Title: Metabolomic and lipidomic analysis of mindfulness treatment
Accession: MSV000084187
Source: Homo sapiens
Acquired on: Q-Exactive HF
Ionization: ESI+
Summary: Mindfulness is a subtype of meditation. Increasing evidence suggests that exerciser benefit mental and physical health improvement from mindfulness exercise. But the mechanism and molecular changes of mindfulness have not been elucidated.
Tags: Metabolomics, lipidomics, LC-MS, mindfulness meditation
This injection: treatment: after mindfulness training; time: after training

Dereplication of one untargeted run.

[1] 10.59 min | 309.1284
81.034:8[C5H5O+] 84.045:31[C4H6NO+] 85.029:16[C4H5O2+] 97.029:20[C5H5O2+] 98.060:7[C5H8NO+] 126.055:22[C6H8NO2+] 128.071:10[C6H10NO2+] 130.050:100[C5H8NO3+] 146.081:7[C6H12NO3+] 147.076:76[C5H11N2O3+] 172.060:17[C7H10NO4+] 189.087:16[C7H13N2O4+] 208.060:22[C10H10NO4+] 225.086:24[C10H13N2O4+ (loss of CH8O4)] 238.070:7 273.108:35[C11H17N2O6+ (loss of 2 H2O)] 291.118:26[C11H19N2O7+ (loss of H2O)] 309.129:18[precursor]
Result: C11H21N2O8+; most likely C11H20N2O8 as [M+H]+. No structure assigned.
Ranked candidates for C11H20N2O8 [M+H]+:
NC(=O)CCC(NCC1(O)OCC(O)C(O)C1O)C(=O)O: 0.12
NC(=O)CCC(NCC(=O)C(O)C(O)C(O)CO)C(=O)O: 0.10
NC(=O)CCC(NC(C=O)C(O)C(O)C(O)CO)C(=O)O (in silico): 0.09
NC(=O)CCC(NC1OC(CO)C(O)C(O)C1O)C(=O)O: 0.05
not listed: 0.64

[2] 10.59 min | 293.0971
74.060:6[C3H8NO+] 86.061:8[C4H8NO+] 88.040:5[C3H6NO2+] 102.055:4[C4H8NO2+] 114.055:9[C5H8NO2+] 132.065:66[C5H10NO3+] 160.060:100[C6H10NO4+] 247.093:3[C9H15N2O6+ (loss of CH2O2)] 293.097:21[precursor]
Result: [M+H]+ of EDTA (C10H16N2O8); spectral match. O=C(O)CN(CCN(CC(=O)O)CC(=O)O)CC(=O)O

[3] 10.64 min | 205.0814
76.040:47[C2H6NO2+] 84.045:100[C4H6NO+] 114.055:5[C5H8NO2+ (loss of C2H5NO3)] 130.050:86[C5H8NO3+ (loss of C2H5NO2)] 142.050:59[C6H8NO3+ (loss of CH5NO2)] 188.055:31[C7H10NO5+ (loss of NH3)] 205.082:11[precursor]
Result: Putatively Glutamylglycine (C7H12N2O5, [M+H]+): NC(CCC(=O)NCC(=O)O)C(=O)O

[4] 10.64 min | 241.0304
74.006:19[C2H4NS+] 74.024:48[C2H4NO2+] 120.011:95[C3H6NO2S+] 122.027:50[C3H8NO2S+] 151.983:100[C3H6NO2S2+ (loss of C3H7NO2)] 153.999:8[C3H8NO2S2+ (loss of C3H5NO2)] 177.999:6[C5H8NO2S2+ (loss of CH5NO2)] 195.025:10[C5H11N2O2S2+ (loss of CH2O2)] 241.031:26[precursor]
Result: [M+H]+, C6H12N2O4S2, S(CC(N)C(=O)O)SCC(N)C(=O)O, Cystine [level 2]

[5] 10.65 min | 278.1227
67.055:3[C5H7+] 84.045:16[C4H6NO+] 85.029:2[C4H5O2+] 85.065:30[C5H9O+] 90.873:1 102.055:2[C4H8NO2+] 124.076:2 130.050:18[C5H8NO3+] 140.106:2[C8H14NO+] 164.979:2 168.102:17[C9H14NO2+] 182.977:2 186.112:10[C9H16NO3+ (loss of C2H4O4)] 214.107:21[C10H16NO4+ (loss of CH2O2 + H2O)] 232.093:3 232.117:40[C10H18NO5+ (loss of CH2O2)] 278.123:100[precursor]
Result: C11H20NO7+; most likely C11H19NO7 as [M+H]+. No structure assigned.

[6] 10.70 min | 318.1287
81.034:8[C5H5O+] 83.061:42[C4H7N2+] 95.061:74[C5H7N2+] 110.071:39[C5H8N3+] 111.055:24[C5H7N2O+] 124.087:8[C6H10N3+] 147.075:6 154.097:100[C7H12N3O+] 156.077:56[C6H10N3O2+] 188.082:7[C10H10N3O+] 190.097:79[C10H12N3O+] 198.087:70[C8H12N3O3+] 209.267:18 238.119:67[C11H16N3O3+ (loss of CH4O4)] 281.918:7 282.106:15 300.118:15 318.130:14[precursor]
Result: C12H20N3O7+; most likely C12H19N3O7 as [M+H]+. No structure assigned.
Ranked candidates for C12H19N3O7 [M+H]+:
O=CC(NC(Cc1cnc[nH]1)C(=O)O)C(O)C(O)C(O)CO (in silico): 0.14
O=C(O)C(Cc1cnc[nH]1)NC1OC(CO)C(O)C(O)C1O: 0.04
not listed: 0.82

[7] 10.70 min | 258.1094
86.097:8[C5H12N+] 104.107:100[C5H14NO+] 125.000:13[C2H6O4P+] 184.073:13[C5H15NO4P+ (loss of C3H6O2)] 258.110:21[precursor]
Result: Level 2: Glycero-3-phosphocholine | C8H20NO6P | [M+H]+ | C[N+](C)(C)CCOP(=O)([O-])OCC(O)CO

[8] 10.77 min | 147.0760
84.045:100[C4H6NO+ (loss of CH5NO2)] 84.081:5 123.965:21 130.050:52[C5H8NO3+ (loss of NH3)]
Result: Putatively Glutamine (C5H10N2O3, [M+H]+): N=C(O)CCC(N)C(=O)O

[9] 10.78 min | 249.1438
84.081:100[C5H10N+] 128.071:26[C6H10NO2+] 130.086:61[C6H12NO2+] 137.108:9[C8H13N2+] 147.113:9[C6H15N2O2+] 165.102:10[C9H13N2O+ (loss of CH8O4)] 186.112:6[C9H16NO3+ (loss of CH5NO2)] 208.834:6 213.123:13[C10H17N2O3+ (loss of 2 H2O)] 221.200:14 231.134:7[C10H19N2O4+ (loss of H2O)] 249.144:22[precursor]
Result: C10H21N2O5+; most likely C10H20N2O5 as [M+H]+. No structure assigned.
Ranked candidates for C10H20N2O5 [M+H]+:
NC(CCCCNCC(=O)C(O)CO)C(=O)O: 0.28
CC(O)C(NC(CCCCN)C(=O)O)C(=O)O (in silico): 0.04
not listed: 0.68

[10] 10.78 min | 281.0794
84.045:55[C4H6NO+] 88.040:46[C3H6NO2+] 130.050:100[C5H8NO3+] 152.037:7[C4H10NO3S+] 154.050:8[C7H8NO3+] 162.958:5 183.865:5 217.081:66[C8H13N2O5+ (loss of CH4OS)]
Result: Ion formula C9H17N2O6S+; adduct and structure open.

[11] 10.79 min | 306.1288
60.045:68[C2H6NO+] 84.045:20[C4H6NO+] 130.049:8[C5H8NO3+] 131.082:8[C5H11N2O2+] 159.077:42[C6H11N2O3+] 177.087:100[C6H13N2O4+] 211.241:9 217.081:11[C8H13N2O5+ (loss of C3H7NO2)]
Result: C11H20N3O7+; most likely C11H19N3O7 as [M+H]+. No structure assigned.
Ranked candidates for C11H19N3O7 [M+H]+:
CC(NC(=O)C(CO)NC(=O)CCC(N)C(=O)O)C(=O)O (in silico): 0.18
not listed: 0.82

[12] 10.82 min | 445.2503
59.061:10[C2H7N2+] 60.056:2 70.066:8[C4H8N+] 72.081:34[C4H10N+] 87.056:2[C3H7N2O+] 112.086:2[C5H10N3+] 115.086:2[C5H11N2O+] 116.070:5[C5H10NO2+] 127.050:1[C5H7N2O2+] 129.102:15[C6H13N2O+] 142.097:2[C6H12N3O+] 158.092:6[C6H12N3O2+] 172.072:4[C6H10N3O3+] 175.119:13[C6H15N4O2+] 243.144:9[C8H17N7O2+•] 271.137:1 410.214:1 445.251:100[precursor]
Result: C17H33N8O6+; most likely C17H32N8O6 as [M+H]+. No structure assigned.

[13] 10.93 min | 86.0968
56.057:2 69.034:2 69.070:10[C5H9+ (loss of NH3)] 70.085:2 86.097:100[precursor]
Result: Ion formula C5H12N+; adduct and structure open.

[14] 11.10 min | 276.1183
84.045:52[C4H6NO+] 101.071:9[C4H9N2O+] 102.055:3 130.050:100[C5H8NO3+] 147.076:65[C5H11N2O3+] 168.065:5[C8H10NO3+] 276.119:10[precursor]
Result: Ion formula C10H18N3O6+; adduct and structure open. Class: Carboxylic acids and derivatives.

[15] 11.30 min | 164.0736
56.050:33[C3H6N+] 74.024:14[C2H4NO2+ (loss of C4H10S)] 74.061:21[C3H8NO+ (loss of C3H6OS)] 84.045:7[C4H6NO+ (loss of C2H8OS)] 94.066:4 102.055:100[C4H8NO2+ (loss of C2H6S)] 140.991:18
Result: [M]+ of S-methylmethionine (C6H14NO2S); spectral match. NC(CC[S+](C)C)C(=O)O

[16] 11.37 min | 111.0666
70.041:100 70.066:41 82.053:15 83.061:22 93.045:7 94.041:6[C4H4N3+ (loss of NH3)] 96.069:17 111.067:82[precursor]
Result: Ion formula C4H7N4+; adduct and structure open.

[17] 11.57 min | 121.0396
66.034:5[C4H4N+ (loss of C2HNO)] 93.045:75[C5H5N2+ (loss of CO)] 121.040:100[precursor]
Result: Ion formula C6H5N2O+; adduct and structure open.
Ranked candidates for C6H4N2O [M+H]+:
2-formylpyrrole-1-carbonitrile, N#Cn1cccc1C=O: 0.04
pyrrolo[1,2-a]imidazol-5-one, O=C1C=Cc2nccn21: 0.04
5-formyl-1H-pyrrole-2-carbonitrile, N#Cc1ccc(C=O)[nH]1: 0.04
not listed: 0.88

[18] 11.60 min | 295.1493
70.066:100[C4H8N+] 85.029:11[C4H5O2+] 112.076:3 114.055:41[C5H8NO2+] 115.086:9[C5H11N2O+] 116.071:94[C5H10NO2+] 128.070:12[C6H10NO2+] 133.097:21[C5H13N2O2+] 146.081:9[C6H12NO3+] 158.081:3 175.108:14[C7H15N2O3+] 193.097:3 211.107:3 242.102:9[C11H16NO5+ (loss of 2 H2O + NH3)] 259.129:24[C11H19N2O5+ (loss of 2 H2O)] 277.138:26 295.149:30[precursor]
Result: C11H23N2O7+; most likely C11H22N2O7 as [M+H]+. No structure assigned.

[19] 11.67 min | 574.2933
70.066:7[C4H8N+] 72.081:31[C4H10N+] 116.071:5[C5H10NO2+] 129.102:7[C6H13N2O+] 158.093:6[C6H12N3O2+] 169.060:4 175.119:13[C6H15N4O2+] 198.087:12[C8H12N3O3+] 238.081:5[C8H10N6O3+•] 255.107:5[C9H19O8+] 445.253:5 468.098:3 574.294:100[precursor]
Result: C22H40N9O9+; most likely C22H39N9O9 as [M+H]+. No structure assigned. Class: Polypeptides.

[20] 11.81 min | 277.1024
70.066:8[C4H8N+] 84.045:99[C4H6NO+] 102.055:30[C4H8NO2+] 114.055:10 116.071:4 130.050:74[C5H8NO3+] 148.060:100[C5H10NO4+] 168.065:11[C8H10NO3+] 196.060:3[C9H10NO4+ (loss of CH7NO3)] 214.070:5[C9H12NO5+ (loss of CH5NO2)] 260.074:5 277.104:20[precursor]
Result: [M+H]+, C10H16N2O7, NC(CCC(=O)NC(CCC(=O)O)C(=O)O)C(=O)O, .gamma.-Glutamyl-L-glutamic Acid [level 2]

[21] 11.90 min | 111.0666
67.030:6[C3H3N2+ (loss of CH4N2)] 70.040:100 70.066:37 82.053:7 83.061:18 93.045:4 94.040:5[C4H4N3+ (loss of NH3)] 96.068:4 111.067:76[precursor]
Result: Ion formula C4H7N4+; adduct and structure open.

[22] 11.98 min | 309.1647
81.034:6[C5H5O+] 82.065:10[C5H8N+] 84.081:100[C5H10N+] 85.029:6[C4H5O2+] 128.070:74[C6H10NO2+] 130.087:42[C6H12NO2+] 147.113:26[C6H15N2O2+] 147.849:6 189.124:8 212.127:9 225.123:27[C11H17N2O3+ (loss of CH8O4)] 256.116:6 273.145:46[C12H21N2O5+ (loss of 2 H2O)] 291.154:29 309.164:7[precursor]
Result: Level 3: C12H24N2O7 | [M+H]+ | fructosyl-lysine or isomer | NC(CCCCNCC(=O)C(O)C(O)C(O)CO)C(=O)O

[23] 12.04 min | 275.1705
84.081:100[C5H10N+] 101.108:7[C5H13N2+] 119.019:18 129.102:31[C6H13N2O+] 130.049:9[C5H8NO3+] 145.035:12 147.076:14[C5H11N2O3+] 159.051:17[C4H7N4O3+] 170.943:9 187.044:7 189.024:9 207.994:4 208.016:4 258.144:8[C11H20N3O4+ (loss of NH3)] 275.171:31[precursor]
Result: C11H23N4O4+; most likely C11H22N4O4 as [M+H]+. No structure assigned.
Ranked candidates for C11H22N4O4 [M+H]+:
Lys-Gln, NCCCCC(N)C(=O)NC(CCC(N)=O)C(=O)O: 0.48
not listed: 0.52

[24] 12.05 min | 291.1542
82.066:19[C5H8N+] 84.081:64[C5H10N+] 128.071:100[C6H10NO2+] 130.086:15[C6H12NO2+] 147.112:3 212.127:9 225.123:12[C11H17N2O3+ (loss of CH6O3)] 256.117:11[C12H18NO5+ (loss of H2O + NH3)] 273.144:23[C12H21N2O5+ (loss of H2O)] 291.153:8[precursor]
Result: Ion formula C12H23N2O6+; adduct and structure open.

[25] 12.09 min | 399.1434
56.050:3 71.086:5 74.060:3 82.865:3 97.029:49[C5H5O2+] 101.060:4 102.055:31[C4H8NO2+] 111.044:4 136.062:59[C5H6N5+ protonated adenine] 149.023:4 250.093:100[C10H12N5O3+] 296.295:21 298.095:25 399.142:5[precursor]
Result: S-adenosyl-L-methionine, C15H22N6O5S, [M+H]+, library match (level 2). SMILES OC1C(O)C(C[S+](C)CCC(N)C(=O)[O-])OC1n1cnc2c(N)ncnc21

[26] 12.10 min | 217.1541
60.056:21 70.066:38[C4H8N+] 72.081:14[C4H10N+] 84.081:56[C5H10N+] 97.076:5[C5H9N2+] 98.097:21[C6H12N+] 112.076:23[C6H10NO+] 114.091:100[C6H12NO+] 114.102:29 128.070:5[C6H10NO2+ (loss of C4H11NO)] 130.086:15[C6H12NO2+ (loss of C4H9NO)] 130.096:5 142.086:21[C7H12NO2+ (loss of C3H9NO)] 156.113:4 158.081:4[C7H12NO3+ (loss of C3H9N)] 159.113:20[C7H15N2O2+ (loss of C3H6O)] 173.139:15 217.153:8[precursor]
Result: Ion formula C10H21N2O3+; adduct and structure open.

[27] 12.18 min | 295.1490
70.066:100[C4H8N+] 85.029:9[C4H5O2+] 112.075:6[C6H10NO+] 114.055:44[C5H8NO2+] 115.087:12[C5H11N2O+] 116.071:95[C5H10NO2+] 128.070:13[C6H10NO2+] 133.097:23[C5H13N2O2+] 146.081:8[C6H12NO3+] 158.080:8[C7H12NO3+] 175.107:17[C7H15N2O3+] 193.096:7[C10H13N2O2+] 211.107:9[C10H15N2O3+ (loss of CH8O4)] 242.102:13[C11H16NO5+ (loss of 2 H2O + NH3)] 259.128:38[C11H19N2O5+ (loss of 2 H2O)] 260.112:8 277.139:34[C11H21N2O6+ (loss of H2O)] 295.150:42[precursor]
Result: C11H23N2O7+; most likely C11H22N2O7 as [M+H]+. No structure assigned.

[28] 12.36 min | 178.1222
58.066:21[C3H8N+] 86.867:4 88.022:15 91.055:19[C7H7+ (loss of C4H9NO)] 119.049:62[C8H7O+ (loss of C3H9N)] 139.828:4 178.122:100[precursor]
Result: Ion formula C11H16NO+; adduct and structure open.
Ranked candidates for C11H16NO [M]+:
(3-formylphenyl)methyl-trimethylazanium, C[N+](C)(C)Cc1cccc(C=O)c1: 0.18
(2-formylphenyl)methyl-trimethylazanium, C[N+](C)(C)Cc1ccccc1C=O: 0.18
trimethyl(phenacyl)azanium, C[N+](C)(C)CC(=O)c1ccccc1: 0.16
(4-formylphenyl)methyl-trimethylazanium, C[N+](C)(C)Cc1ccc(C=O)cc1: 0.04
not listed: 0.44

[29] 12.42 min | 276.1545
84.045:15[C4H6NO+] 84.081:100[C5H10N+] 129.102:5[C6H13N2O+] 130.050:27[C5H8NO3+] 130.086:95[C6H12NO2+] 147.112:84[C6H15N2O2+] 167.118:20[C9H15N2O+] 208.897:7 208.916:4 213.123:15[C10H17N2O3+ (loss of CH5NO2)] 259.129:17[C11H19N2O5+ (loss of NH3)] 276.155:26[precursor]
Result: [M+H]+ of C11H21N3O5; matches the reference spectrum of NC(CCCCNC(=O)CCC(N)C(=O)O)C(=O)O.
